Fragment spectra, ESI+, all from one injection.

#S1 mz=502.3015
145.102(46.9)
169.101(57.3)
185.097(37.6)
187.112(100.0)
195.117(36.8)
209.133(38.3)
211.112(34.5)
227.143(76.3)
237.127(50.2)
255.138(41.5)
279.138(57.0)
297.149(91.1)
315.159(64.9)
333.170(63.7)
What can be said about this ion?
Ion C25H44NO9+, likely [M+NH4]+ of C25H40O9; structure open. (p = 0.95). RT 188 s.
Peak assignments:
  255.138 C17H19O2+
  237.127 C17H17O+
  227.143 C16H19O+
  211.112 C15H15O+
  209.133 C16H17+
  195.117 C15H15+
  187.112 C13H15O+
  185.097 C13H13O+
  169.101 C13H13+
  145.102 C11H13+

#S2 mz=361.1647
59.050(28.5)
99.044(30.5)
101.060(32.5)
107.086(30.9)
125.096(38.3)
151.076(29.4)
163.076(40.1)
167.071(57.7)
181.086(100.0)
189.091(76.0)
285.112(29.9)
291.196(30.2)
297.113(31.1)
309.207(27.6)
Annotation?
Composition C20H25O6+; not identified further. (p = 1.00). RT 196 s.
Peak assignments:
  297.113 C18H17O4+ loss of C2H8O2
  285.112 C17H17O4+ loss of C3H8O2
  189.091 C12H13O2+
  181.086 C10H13O3+
  167.071 C9H11O3+
  163.076 C10H11O2+
  151.076 C9H11O2+
  125.096 C8H13O+
  107.086 C8H11+
  101.060 C5H9O2+
  99.044 C5H7O2+
  59.050 C3H7O+

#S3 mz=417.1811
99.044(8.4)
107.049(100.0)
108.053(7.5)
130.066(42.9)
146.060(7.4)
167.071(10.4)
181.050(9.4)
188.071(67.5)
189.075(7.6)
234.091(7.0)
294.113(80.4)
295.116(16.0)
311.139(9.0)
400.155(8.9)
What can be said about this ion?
Ion C25H25N2O4+, likely [M+H]+ of C25H24N2O4; structure open. (p = 0.95). RT 196 s.
Peak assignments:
  400.155 C25H22NO4+ loss of NH3
  311.139 C18H19N2O3+
  294.113 C18H16NO3+
  234.091 C16H12NO+
  188.071 C11H10NO2+
  181.050 C9H9O4+
  167.071 C9H11O3+
  146.060 C9H8NO+
  130.066 C9H8N+
  107.049 C7H7O+
  99.044 C5H7O2+

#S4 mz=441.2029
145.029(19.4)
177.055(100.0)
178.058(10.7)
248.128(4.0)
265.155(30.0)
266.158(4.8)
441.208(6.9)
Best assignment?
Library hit: Diferuloyl putrescine; C24H28N2O6; [M+H]+; COc1cc(C=CC(=O)NCCCCNC(=O)C=Cc2ccc(O)c(OC)c2)ccc1O. RT 204 s.
Peak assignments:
  265.155 C14H21N2O3+ (piece *NCCCCNC(=O)C=Cc1ccc(O)c(OC)c1)
  248.128 C14H18NO3+ (piece *CCCCNC(=O)C=Cc1ccc(O)c(OC)c1)
  177.055 C10H9O3+ feruloyl acylium
  145.029 C9H5O2+

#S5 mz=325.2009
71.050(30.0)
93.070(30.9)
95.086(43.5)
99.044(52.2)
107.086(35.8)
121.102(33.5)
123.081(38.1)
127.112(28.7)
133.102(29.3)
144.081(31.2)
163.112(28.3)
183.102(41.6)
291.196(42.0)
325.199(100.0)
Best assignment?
Unknown. RT 211 s.

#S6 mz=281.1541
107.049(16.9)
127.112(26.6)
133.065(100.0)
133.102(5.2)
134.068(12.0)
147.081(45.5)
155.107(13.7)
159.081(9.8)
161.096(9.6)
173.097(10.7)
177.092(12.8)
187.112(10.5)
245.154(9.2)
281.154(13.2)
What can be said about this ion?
Composition C19H21O2+; not identified further. (p = 0.98). RT 215 s.
Peak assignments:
  281.154 C19H21O2+ (precursor)
  187.112 C13H15O+ loss of C6H6O
  177.092 C11H13O2+
  173.097 C12H13O+
  161.096 C11H13O+
  159.081 C11H11O+
  155.107 C9H15O2+
  147.081 C10H11O+
  133.102 C10H13+
  133.065 C9H9O+
  127.112 C8H15O+
  107.049 C7H7O+

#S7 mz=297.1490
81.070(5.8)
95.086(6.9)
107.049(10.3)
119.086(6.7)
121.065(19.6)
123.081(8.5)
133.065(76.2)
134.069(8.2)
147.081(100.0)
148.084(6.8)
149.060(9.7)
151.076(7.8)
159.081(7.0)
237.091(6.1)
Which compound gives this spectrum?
Composition C19H21O3+; not identified further. (p = 1.00). RT 225 s.
Peak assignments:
  237.091 C16H13O2+ loss of C3H8O
  159.081 C11H11O+
  151.076 C9H11O2+
  149.060 C9H9O2+
  147.081 C10H11O+
  133.065 C9H9O+
  123.081 C8H11O+
  121.065 C8H9O+
  119.086 C9H11+
  107.049 C7H7O+
  95.086 C7H11+
  81.070 C6H9+

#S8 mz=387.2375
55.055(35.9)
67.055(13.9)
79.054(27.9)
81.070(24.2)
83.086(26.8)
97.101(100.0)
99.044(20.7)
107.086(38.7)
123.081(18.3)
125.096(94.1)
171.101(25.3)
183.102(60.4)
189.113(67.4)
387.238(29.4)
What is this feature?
Composition C20H35O7+; not identified further. (p = 1.00). RT 233 s.
Peak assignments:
  387.238 C20H35O7+ (precursor)
  189.113 C9H17O4+
  183.102 C10H15O3+
  171.101 C9H15O3+
  125.096 C8H13O+
  123.081 C8H11O+
  107.086 C8H11+
  99.044 C5H7O2+
  97.101 C7H13+
  83.086 C6H11+
  81.070 C6H9+
  79.054 C6H7+
  67.055 C5H7+
  55.055 C4H7+

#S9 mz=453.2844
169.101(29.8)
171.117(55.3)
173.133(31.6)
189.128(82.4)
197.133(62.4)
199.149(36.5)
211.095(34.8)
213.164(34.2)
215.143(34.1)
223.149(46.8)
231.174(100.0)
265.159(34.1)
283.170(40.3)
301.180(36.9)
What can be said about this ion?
Ion C25H41O7+, likely [M+H]+ of C25H40O7; structure open. (p = 0.94). RT 242 s.
Possible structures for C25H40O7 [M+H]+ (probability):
  CCC(C)(C)C(=O)OC1CC(CO)C=C2C=CC(C)C(CCC(O)CC(O)CC(=O)O)C21 0.19
  CCC(C)(C)C(=O)OC1CC(C)C(O)C2=CC(O)C(C)C(CCC3CC(O)CC(=O)O3)C21 0.09
  other 0.72
Peak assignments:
  231.174 C16H23O+
  223.149 C17H19+
  215.143 C15H19O+
  213.164 C16H21+
  199.149 C15H19+
  197.133 C15H17+
  189.128 C13H17O+
  173.133 C13H17+
  171.117 C13H15+
  169.101 C13H13+

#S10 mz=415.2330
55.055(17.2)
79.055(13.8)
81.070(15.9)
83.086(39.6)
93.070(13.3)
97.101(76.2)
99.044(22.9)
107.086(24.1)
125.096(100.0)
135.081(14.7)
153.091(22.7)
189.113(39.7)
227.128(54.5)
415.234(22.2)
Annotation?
Composition C21H35O8+; not identified further. (p = 0.94). RT 244 s.
Peak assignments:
  415.234 C21H35O8+ (precursor)
  227.128 C12H19O4+
  189.113 C9H17O4+
  153.091 C9H13O2+
  135.081 C9H11O+
  125.096 C8H13O+
  107.086 C8H11+
  99.044 C5H7O2+
  97.101 C7H13+
  93.070 C7H9+
  83.086 C6H11+
  81.070 C6H9+
  79.055 C6H7+
  55.055 C4H7+

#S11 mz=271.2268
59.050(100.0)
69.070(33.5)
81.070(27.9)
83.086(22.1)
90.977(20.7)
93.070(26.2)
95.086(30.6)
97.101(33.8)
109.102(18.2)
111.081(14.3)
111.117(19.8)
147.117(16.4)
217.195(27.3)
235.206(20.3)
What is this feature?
Ion C16H31O3+, likely [M+H]+ of C16H30O3; structure open. (p = 0.84). RT 245 s.
Peak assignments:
  235.206 C16H27O+ loss of 2 H2O
  217.195 C16H25+ loss of 3 H2O
  147.117 C11H15+
  111.117 C8H15+
  111.081 C7H11O+
  109.102 C8H13+
  97.101 C7H13+
  95.086 C7H11+
  93.070 C7H9+
  83.086 C6H11+
  81.070 C6H9+
  69.070 C5H9+
  59.050 C3H7O+

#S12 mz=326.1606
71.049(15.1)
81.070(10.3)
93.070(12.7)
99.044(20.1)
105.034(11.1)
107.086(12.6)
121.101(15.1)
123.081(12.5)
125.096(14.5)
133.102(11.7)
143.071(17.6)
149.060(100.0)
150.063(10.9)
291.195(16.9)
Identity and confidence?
Ion C16H24NO6+, likely [M+NH4]+ of C16H20O6; structure open. (p = 0.95). RT 246 s.
Possible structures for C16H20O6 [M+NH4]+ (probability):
  CC(=O)CCC(=O)OCCOCCOC(=O)c1ccccc1 (in silico) 0.14
  other 0.86
Peak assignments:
  149.060 C9H9O2+
  143.071 C7H11O3+
  133.102 C10H13+
  125.096 C8H13O+
  123.081 C8H11O+
  121.101 C9H13+
  107.086 C8H11+
  105.034 C7H5O+
  99.044 C5H7O2+
  93.070 C7H9+
  81.070 C6H9+
  71.049 C4H7O+

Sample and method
Source: Homo sapiens
Instrument: Q Exactive
Study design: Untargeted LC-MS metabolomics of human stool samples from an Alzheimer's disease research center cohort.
Material: stool
Dataset: U19 Stanford ADRC Samples
Keywords: metabolomics, stool samples
